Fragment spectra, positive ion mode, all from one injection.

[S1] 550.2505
strong (>30%): 136.0757 [C8H10NO+]
medium (5-30%): 60.0448 [C2H6NO+] 86.0964 [C5H12N+] 181.0858 [C10H13O3+] 197.1285 [C10H17N2O2+] 205.0970 [C11H13N2O2+] 223.1080 [C11H15N2O3+] 239.1024 [C11H15N2O4+] 429.2126
weak (<5%): 225.1239 [C11H17N2O3+]
Call: Likely formula C25H35N5O9 ([M+H]+, ion C25H36N5O9+). (p = 0.96). Observed at 161 s.
Chance of each structure for C25H35N5O9 [M+H]+: CC(C)CC(NC(=O)C1CCC(=O)N1)C(=O)NC(CO)C(=O)NC(Cc1ccc(O)cc1)C(=O)NCC(=O)O (in silico), p=12%; CCC(C)C(NC(=O)C1CCC(=O)N1)C(=O)NC(CO)C(=O)NC(Cc1ccc(O)cc1)C(=O)NCC(=O)O (in silico), p=4%; none of these, p=84%

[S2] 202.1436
strong (>30%): 100.0756 [C5H10NO+]
medium (5-30%): 91.0542 [C7H7+] 93.0699 [C7H9+] 95.0855 [C7H11+] 109.1011 [C8H13+ loss of C2H7NO3] 118.0862 [C5H12NO2+ loss of C5H8O] 119.0855 [C9H11+ loss of CH9NO3] 132.9695 137.0961 [C9H13O+ loss of CH7NO2]
weak (<5%): 138.0994
Call: Likely formula C10H19NO3 ([M+H]+, ion C10H20NO3+). (p = 0.96). Observed at 161 s.

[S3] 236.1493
strong (>30%): 119.0855 [C9H11+] 137.0961 [C9H13O+ loss of CH9NO4] 165.0910 [C10H13O2+ loss of H9NO3] 183.1016 [C10H15O3+ loss of 2 H2O + NH3] 201.1121 [C10H17O4+ loss of H2O + NH3]
medium (5-30%): 93.0699 [C7H9+] 95.0855 [C7H11+] 109.1011 [C8H13+] 147.0804 [C10H11O+ loss of H11NO4] 155.1066 [C9H15O2+ loss of CH7NO3]
Call: Likely formula C10H18O5 ([M+NH4]+, ion C10H22NO5+). (p = 0.99). Observed at 163 s.
Chance of each structure for C10H18O5 [M+NH4]+: Hydroxysebacic acid, O=C(O)CCCCCCC(O)CC(=O)O, p=20%; 4-hydroxydecanedioic acid, O=C(O)CCCCCC(O)CCC(=O)O, p=4%; none of these, p=76%

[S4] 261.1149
strong (>30%): 85.0285 [C4H5O2+]
medium (5-30%): 60.0812 86.0318 201.1124 [C10H17O4+ loss of C2H4S]
weak (<5%): 99.0804 [C6H11O+] 119.0855 137.0961 [C9H13O+] 161.0960 165.0912 207.1016
Call: The ion is C12H21O4S+. Another ion of the same compound would help confirm this. (p = 0.96). Observed at 164 s.

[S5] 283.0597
strong (>30%): 103.0576 [C5H11S+] 122.0270 [C3H8NO2S+]
medium (5-30%): 60.0812 [C3H10N+] 61.0110 [C2H5S+] 61.0400 76.0217 [C2H6NS+] 182.0179 223.9707 224.0285 265.9809
Call: Likely formula C9H18N2O2S3 ([M+H]+, ion C9H19N2O2S3+). (p = 0.91). Observed at 165 s.
Chance of each structure for C9H18N2O2S3 [M+H]+: CSCCCCNC(=S)SCC(N)C(=O)O, p=44%; none of these, p=56%

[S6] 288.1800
strong (>30%): 107.0855 [C8H11+] 125.0961 [C8H13O+] 130.0499 [C5H8NO3+] 149.0961 [C10H13O+] 242.1750 [C13H24NO3+ loss of CH2O2]
medium (5-30%): 84.0810 [C5H10N+] 131.0857 [C10H11+] 147.0761 167.1066 [C10H15O2+] 242.1389 [C12H20NO4+ loss of C2H6O]
Call: The ion is C14H26NO5+. (p = 0.98). Observed at 166 s.

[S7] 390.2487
strong (>30%): 85.0285 [C4H5O2+] 147.1168 [C11H15+] 390.2485 [C19H36NO7+ precursor]
medium (5-30%): 60.0812 [C3H10N+] 149.0233 [C8H5O3+] 157.1013 [C12H13+] 165.1275 [C11H17O+] 175.1118 [C12H15O+] 193.1224 [C12H17O2+] 229.1434 [C12H21O4+]
Call: Likely formula C19H35NO7 ([M+H]+, ion C19H36NO7+). (p = 0.98). Observed at 176 s.

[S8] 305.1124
strong (>30%): 85.0285 [C4H5O2+] 188.0705 [C11H10NO2+]
medium (5-30%): 60.0812 [C3H10N+] 86.0317 125.0960 [C8H13O+] 130.0651 [C9H8N+] 145.0495 [C6H9O4+] 146.0602 [C9H8NO+] 159.0916 [C10H11N2+] 259.1073 [C14H15N2O3+ loss of CH2O2]
Call: Level 4: C15H16N2O5 | [M+H]+. Observed at 177 s.

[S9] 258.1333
strong (>30%): 86.0965 [C5H12N+] 130.0498 [C5H8NO3+] 148.0603 [C5H10NO4+] 194.1174 [C11H16NO2+ loss of CH2O2 + H2O] 212.1280 [C11H18NO3+ loss of CH2O2]
medium (5-30%): 95.0855 [C7H11+] 99.0441 [C5H7O2+] 126.0548 [C6H8NO2+] 132.1018 [C6H14NO2+] 198.1123 [C10H16NO3+ loss of C2H4O2]
Call: Likely formula C12H19NO5 ([M+H]+, ion C12H20NO5+). (p = 0.98). Observed at 180 s.
Chance of each structure for C12H19NO5 [M+H]+: 2-[[(E)-hept-2-enoyl]amino]pentanedioic acid, CCCCC=CC(=O)NC(CCC(=O)O)C(=O)O, p=18%; CCC(C)C(NC(=O)CC=CCC(=O)O)C(=O)O (in silico), p=3%; none of these, p=79%

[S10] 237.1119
strong (>30%): 85.0648 [C5H9O+] 133.0647 [C9H9O+] 137.0596 [C8H9O2+] 177.0908 [C11H13O2+ loss of C2H4O2] 179.0701 [C10H11O3+ loss of C3H6O]
medium (5-30%): 61.0400 100.0756 113.0596 [C6H9O2+] 135.0803 [C9H11O+] 191.1064 [C12H15O2+ loss of CH2O2]
Call: Likely formula C13H16O4 ([M+H]+, ion C13H17O4+). (p = 0.79). Observed at 181 s.

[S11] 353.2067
strong (>30%): 85.0284 [C4H5O2+] 150.0912 [C9H12NO+] 353.2074 [C18H29N2O5+ precursor]
medium (5-30%): 60.0811 [C3H10N+] 120.0806 [C8H10N+] 133.1011 [C10H13+] 191.1061 [C12H15O2+] 210.1121 [C11H16NO3+] 252.1224 [C13H18NO4+] 294.1321 [C15H20NO5+ loss of C3H9N]
Call: Likely formula C18H28N2O5 ([M+H]+, ion C18H29N2O5+). (p = 0.76). Observed at 183 s.

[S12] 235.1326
strong (>30%): 91.0542 [C7H7+] 105.0698 [C8H9+] 129.0697 [C10H9+] 131.0854 [C10H11+] 133.1010 [C10H13+] 157.1011 [C12H13+ loss of C2H6O3] 171.1167 [C13H15+ loss of CH2O2 + H2O] 175.1116 [C12H15O+ loss of C2H4O2] 217.1222 [C14H17O2+ loss of H2O] 235.1322 [C14H19O3+ precursor]
Call: The ion is C14H19O3+. (p = 1.00). Observed at 183 s.

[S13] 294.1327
strong (>30%): 120.0807 [C8H10N+]
medium (5-30%): 101.0596 [C5H9O2+] 111.0440 [C6H7O2+] 129.0544 [C6H9O3+] 166.0862 [C9H12NO2+] 230.1174 [C14H16NO2+ loss of CH2O2 + H2O] 248.1278 [C14H18NO3+ loss of CH2O2]
weak (<5%): 83.0492 121.0841 276.1219
Call: Likely formula C15H19NO5 ([M+H]+, ion C15H20NO5+). (p = 1.00). Observed at 186 s.
Chance of each structure for C15H19NO5 [M+H]+: 6-[(1-carboxy-2-phenylethyl)amino]-6-oxohexanoic acid, O=C(O)CCCCC(=O)NC(Cc1ccccc1)C(=O)O (in silico), p=22%; none of these, p=78%

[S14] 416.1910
strong (>30%): 159.1168 [C12H15+] 163.0753 [C10H11O2+] 205.1222 [C13H17O2+]
medium (5-30%): 141.0181 [C6H5O4+] 147.0803 [C10H11O+] 187.1116 [C13H15O+] 206.1257
weak (<5%): 85.0284 [C4H5O2+] 160.1200 240.1592 [C13H22NO3+]
Call: Likely formula C19H26O9 ([M+NH4]+, ion C19H30NO9+). (p = 1.00). Observed at 192 s.

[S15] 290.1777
strong (>30%): 81.0699 [C6H9+] 93.0698 [C7H9+] 95.0854 [C7H11+] 133.1010 [C10H13+] 135.1167 [C10H15+] 177.1274 [C12H17O+]
medium (5-30%): 159.1166 [C12H15+] 191.1066 195.1378 [C12H19O2+ loss of C2H9NOS] 273.1512 [C14H25O3S+ loss of NH3]
Call: The ion is C14H28NO3S+. (p = 0.98). Observed at 192 s.

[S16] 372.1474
strong (>30%): 151.0753 [C9H11O2+] 233.1534 [C15H21O2+]
medium (5-30%): 85.0284 [C4H5O2+] 122.0269 [C3H8NO2S+] 126.0219 [C2H8NO3S+] 222.0796 [C8H16NO4S+] 229.1224 [C15H17O2+] 234.0799 [C9H16NO4S+] 247.1326 [C15H19O3+] 372.1466 [C17H26NO6S+ precursor]
Call: Likely formula C17H25NO6S ([M+H]+, ion C17H26NO6S+). (p = 0.97). Observed at 195 s.
Chance of each structure for C17H25NO6S [M+H]+: Cc1c(O)cc2c(c1C)OC(C)(CCC(=O)NCCS(=O)(=O)O)CC2 (in silico), p=21%; none of these, p=79%

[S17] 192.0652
strong (>30%): 116.0494 [C8H6N+ loss of C2H4O3] 117.0573 [C8H7N+•] 133.0521 [C8H7NO+•] 148.0755 [C9H10NO+ loss of CO2] 192.0652 [C10H10NO3+ precursor]
medium (5-30%): 105.0572 [C7H7N+•] 132.0443 [C8H6NO+ loss of C2H4O2] 134.0605 [C8H8NO+ loss of C2H2O2] 174.0547 [C10H8NO2+ loss of H2O] 177.0418
Call: Likely formula C10H9NO3 ([M+H]+, ion C10H10NO3+). (p = 1.00). Observed at 196 s.
Chance of each structure for C10H9NO3 [M+H]+: 1-Methoxyindole-3-carboxylic acid, COn1cc(C(=O)O)c2ccccc21, p=43%; 2-methoxyindole-1-carboxylic acid, COc1cc2ccccc2n1C(=O)O, p=3%; none of these, p=54%

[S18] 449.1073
strong (>30%): 273.0751 [C15H13O5+]
medium (5-30%): 147.0439 [C9H7O2+] 153.0181 [C7H5O4+] 171.0286 [C7H7O5+] 274.0785
weak (<5%): 61.0400 176.1512 195.1376
Call: The ion is C21H21O11+. (p = 0.98). Observed at 196 s.

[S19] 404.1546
strong (>30%): 193.0858 [C11H13O3+] 211.0964 [C11H15O4+]
medium (5-30%): 119.0854 [C9H11+] 133.1011 [C10H13+] 147.1169 [C11H15+] 151.0753 [C9H11O2+] 165.0910 [C10H13O2+] 175.1122 [C12H15O+] 175.1481 [C13H19+] 193.1219 [C12H17O2+]
Call: The ion is C17H26NO10+. (p = 1.00). Observed at 198 s.

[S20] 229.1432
strong (>30%): 133.1010 [C10H13+ loss of C2H8O4] 151.1116 [C10H15O+ loss of C2H6O3] 193.1221 [C12H17O2+ loss of 2 H2O]
medium (5-30%): 93.0698 [C7H9+] 97.0647 [C6H9O+] 105.0698 [C8H9+] 135.0803 [C9H11O+ loss of C3H10O3] 147.1167 [C11H15+ loss of CH6O4] 169.1223 [C10H17O2+ loss of C2H4O2] 175.1116 [C12H15O+ loss of 3 H2O]
Call: The ion is C12H21O4+. (p = 1.00). Observed at 199 s.

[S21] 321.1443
strong (>30%): 165.0911 [C10H13O2+] 229.1451 [C15H19NO+•] 257.1282 [C15H17N2O2+ loss of CH2O2 + H2O] 258.1112 [C15H16NO3+ loss of CH5NO2] 303.1331 [C16H19N2O4+ loss of H2O] 304.1167 [C16H18NO5+ loss of NH3]
medium (5-30%): 81.0700 [C6H9+] 93.0699 [C7H9+] 137.0594 [C8H9O2+] 147.1167 [C11H15+]
Call: The ion is C16H21N2O5+. (p = 0.97). Observed at 202 s.

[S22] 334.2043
strong (>30%): 71.0858 [C5H11+] 81.0700 [C6H9+] 85.1012 [C6H13+] 95.0855 [C7H11+] 99.0804 [C6H11O+] 113.0960 [C7H13O+] 161.1324 [C12H17+] 221.1537 [C14H21O2+] 239.1642 [C14H23O3+ loss of C2H9NOS] 317.1775 [C16H29O4S+ loss of NH3]
Call: Level 4: C16H32NO4S+. Observed at 202 s.

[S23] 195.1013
strong (>30%): 154.0623 [C8H10O3+•] 163.0753 [C10H11O2+ loss of CH4O]
medium (5-30%): 81.0699 93.0698 103.0541 [C8H7+ loss of C3H8O3] 105.0698 [C8H9+ loss of C3H6O3] 107.0490 [C7H7O+ loss of C4H8O2] 135.0803 [C9H11O+ loss of C2H4O2] 135.1167 139.0388 [C7H7O3+ loss of C4H8]
Call: Formula C11H14O3, ion [M+H]+. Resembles 4-Allyl-2,6-dimethoxyphenol (C=CCc1cc(OC)c(O)c(OC)c1) but not peak for peak; possibly an isomer. Observed at 205 s.

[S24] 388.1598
strong (>30%): 163.0753 [C10H11O2+] 195.1014 [C11H15O3+]
medium (5-30%): 135.0803 [C9H11O+] 154.0623 [C8H10O3+•] 180.0779 [C10H12O3+•] 196.1048 211.1691 [C13H23O2+]
weak (<5%): 107.0490 [C7H7O+] 135.1166 141.0181 [C6H5O4+]
Call: Likely formula C17H22O9 ([M+NH4]+, ion C17H26NO9+). Likely class: Organooxygen compounds. (p = 0.99). Observed at 206 s.
Chance of each structure for C17H22O9 [M+NH4]+: C=CCc1cc(OC)c(OC2OC(C(=O)O)C(O)C(O)C2O)c(OC)c1 (in silico), p=16%; C=CCc1cc(OC)c(OC)c(OC2OC(C(=O)O)C(O)C(O)C2O)c1 (in silico), p=4%; none of these, p=80%

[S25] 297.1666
strong (>30%): 61.0400 85.0284 [C4H5O2+] 297.1665 [C14H26NaO5+ precursor]
medium (5-30%): 81.0700 [C6H9+] 109.1011 [C8H13+] 159.1169 [C12H15+] 171.1166 [C13H15+] 197.1321 215.1430 279.2100
Call: Likely formula C14H26O5 ([M+Na]+, ion C14H26NaO5+). Another ion of the same compound would help confirm this. (p = 0.92). Observed at 207 s.

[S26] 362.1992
strong (>30%): 85.0284 [C4H5O2+] 95.0855 [C7H11+] 122.0270 [C3H8NO2S+] 163.1481 [C12H19+] 177.1636 [C13H21+] 205.1583 [C14H21O+] 223.1693 [C14H23O2+]
medium (5-30%): 93.0697 [C7H9+] 121.1013 [C9H13+] 151.0752 [C9H11O2+]
Call: Likely formula C17H31NO5S ([M+H]+, ion C17H32NO5S+). (p = 0.87). Observed at 210 s.

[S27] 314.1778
strong (>30%): 85.0284 [C4H5O2+] 171.0473 [C8H11O2S+]
medium (5-30%): 79.0544 [C6H7+] 91.0542 [C7H7+] 93.0699 [C7H9+] 119.0854 [C9H11+] 131.0855 [C10H11+] 153.0369 [C8H9OS+] 159.1168 [C12H15+] 255.0682
Call: Level 4: C16H28NO3S+. Observed at 210 s.

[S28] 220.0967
strong (>30%): 145.0647 [C10H9O+ loss of C2H5NO2]
medium (5-30%): 117.0698 [C9H9+] 132.9693 159.1167 203.1099
weak (<5%): 93.0697 105.0335 146.0684 149.9959 193.0020
Call: The ion is C12H14NO3+. (p = 0.94). Observed at 210 s.

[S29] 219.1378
strong (>30%): 117.0698 [C9H9+] 131.0854 [C10H11+ loss of C4H8O2] 159.1167 [C12H15+ loss of C2H4O2] 173.1323 [C13H17+ loss of CH2O2] 183.1168 [C14H15+ loss of 2 H2O] 201.1273 [C14H17O+ loss of H2O] 219.1375 [C14H19O2+ precursor]
medium (5-30%): 85.0107 145.1009 [C11H13+ loss of C3H6O2] 155.0879
Call: The ion is C14H19O2+. (p = 1.00). Observed at 215 s.

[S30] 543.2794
strong (>30%): 271.2051 [C19H27O+] 313.2155 [C21H29O2+] 331.2263 [C21H31O3+]
medium (5-30%): 114.0662 141.0183 [C6H5O4+] 253.1949 [C19H25+] 283.2054 [C20H27O+] 295.2046 [C21H27O+] 332.2295 349.2374 [C21H33O4+]
Call: Likely formula C27H42O11 ([M+H]+, ion C27H43O11+). Likely class: Steroids and steroid derivatives. (p = 0.91). Observed at 215 s.
Chance of each structure for C27H42O11 [M+H]+: CC12CCC(OC3OC(C(=O)O)C(O)C(O)C3O)CC1CCC1C2C(=O)CC2(C)C1CCC2(O)C(O)CO, p=16%; Cortolone-3-glucuronide, CC12CC(OC3OC(C(=O)O)C(O)C(O)C3O)CCC1CCC1C2C(=O)CC2(C)C1CCC2(O)C(O)CO, p=7%; CC12CCC(O)CC1CCC1C2C(O)CC2(C)C1CCC2(O)C(=O)COC1OC(C(=O)O)C(O)C(O)C1O, p=4%; none of these, p=73%

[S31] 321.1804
strong (>30%): 108.0807 [C7H10N+] 126.0912 [C7H12NO+] 150.0912 [C9H12NO+] 151.0755 [C9H11O2+] 168.1018 [C9H14NO2+] 178.0861 [C10H12NO2+]
medium (5-30%): 83.0856 [C6H11+] 196.0966 [C10H14NO3+] 275.1750 [C16H23N2O2+ loss of CH2O2] 303.1689 [C17H23N2O3+ loss of H2O]
Call: Likely formula C17H24N2O4 ([M+H]+, ion C17H25N2O4+). (p = 0.89). Observed at 221 s.

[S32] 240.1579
strong (>30%): 69.0701 [C5H9+] 85.0284 [C4H5O2+] 95.0854 [C7H11+] 105.0334 [C7H5O+] 119.0853 [C9H11+] 133.0648 159.1166 [C12H15+ loss of CH7NO3] 161.0597 163.0751 [C10H11O2+ loss of C3H11NO] 205.1222 [C13H17O2+ loss of H2O + NH3]
Call: Likely formula C13H18O3 ([M+NH4]+, ion C13H22NO3+). (p = 0.96). Observed at 221 s.
Chance of each structure for C13H18O3 [M+NH4]+: 2-Hydroxyibuprofen, CC(C(=O)O)c1ccc(CC(C)(C)O)cc1, p=14%; 1-Hydroxyibuprofen, CC(C(=O)O)c1ccc(C(O)C(C)C)cc1, p=3%; none of these, p=83%

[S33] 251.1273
strong (>30%): 85.0284 91.0542 [C7H7+] 131.0854 [C10H11+] 133.0647 145.1011 [C11H13+] 169.1010 [C13H13+ loss of CH6O4] 173.0960 [C12H13O+ loss of C2H6O3] 187.1116 [C13H15O+ loss of CH2O2 + H2O] 191.1065 215.1066 [C14H15O2+ loss of 2 H2O]
Call: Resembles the [M+H]+ spectrum of Verrucarol (CC1=CC2OC3CC(O)C(C)(C2(CO)CC1)C31CO1, m/z 267.1591); the precursor differs by -CH4. 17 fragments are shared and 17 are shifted. So [M+H]+ of C14H18O4. The formula is firmer than the structure. Observed at 223 s.

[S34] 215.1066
strong (>30%): 69.0702 [C5H9+] 72.0810 133.1010 [C10H13+ loss of C4H2O2] 151.1117 155.0854 [C12H11+ loss of C2H4O2] 169.1011 [C13H13+ loss of CH2O2] 173.0958 [C12H13O+ loss of C2H2O] 187.1116 [C13H15O+ loss of CO] 215.1071 [C14H15O2+ precursor]
medium (5-30%): 197.0961 [C14H13O+ loss of H2O]
Call: The ion is C14H15O2+. (p = 1.00) May be an in-source fragment of S33. Observed at 224 s.

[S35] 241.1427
strong (>30%): 81.0699 [C6H9+] 93.0698 [C7H9+] 95.0855 [C7H11+] 107.0856 [C8H11+] 121.0647 [C8H9O+] 135.1169 [C10H15+] 159.1168 [C12H15+ loss of CH6O4] 187.1117 [C13H15O+ loss of 3 H2O] 205.1222 [C13H17O2+ loss of 2 H2O] 223.1691
Call: The ion is C13H21O4+. (p = 0.99). Observed at 228 s.

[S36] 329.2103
strong (>30%): 85.0284 [C4H5O2+] 329.2113 [C21H29O3+ precursor]
medium (5-30%): 60.0811 83.0855 [C6H11+] 93.0698 [C7H9+] 109.1011 [C8H13+] 121.1010 [C9H13+] 175.1114 [C12H15O+] 269.1894 [C19H25O+ loss of C2H4O2] 311.1994 [C21H27O2+ loss of H2O]
Call: The ion is C21H29O3+. (p = 1.00). Observed at 230 s.

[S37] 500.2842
strong (>30%): 253.1945 [C19H25+] 271.2050 [C19H27O+]
medium (5-30%): 141.0181 [C6H5O4+] 149.0959 [C10H13O+] 162.1123 [C7H16NO3+] 171.1166 [C13H15+] 213.1636 [C16H21+] 272.2083 289.2151 [C19H29O2+] 447.2375 [C25H35O7+ loss of 2 H2O + NH3]
Call: The ion is C25H42NO9+. (p = 0.98). Observed at 231 s.

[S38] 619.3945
strong (>30%): 85.0284 [C4H5O2+] 310.2003 [C17H28NO4+]
medium (5-30%): 93.0697 [C7H9+] 121.1011 [C9H13+] 251.1275 [C14H19O4+] 311.2033
weak (<5%): 60.0812 79.0542 144.1019 149.0960 [C10H13O+]
Call: The ion is C34H55N2O8+. (p = 0.99). Observed at 231 s.

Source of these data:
Organism or sample type: Homo sapiens
Instrument: Q Exactive
Preparation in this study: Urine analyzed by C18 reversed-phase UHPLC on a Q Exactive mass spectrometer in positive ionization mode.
Clinical group: healthy
Method: C18 RP-UHPLC positive mode, Q Exactive
Material: urine
Title: SEED Grants - - Urine
Repository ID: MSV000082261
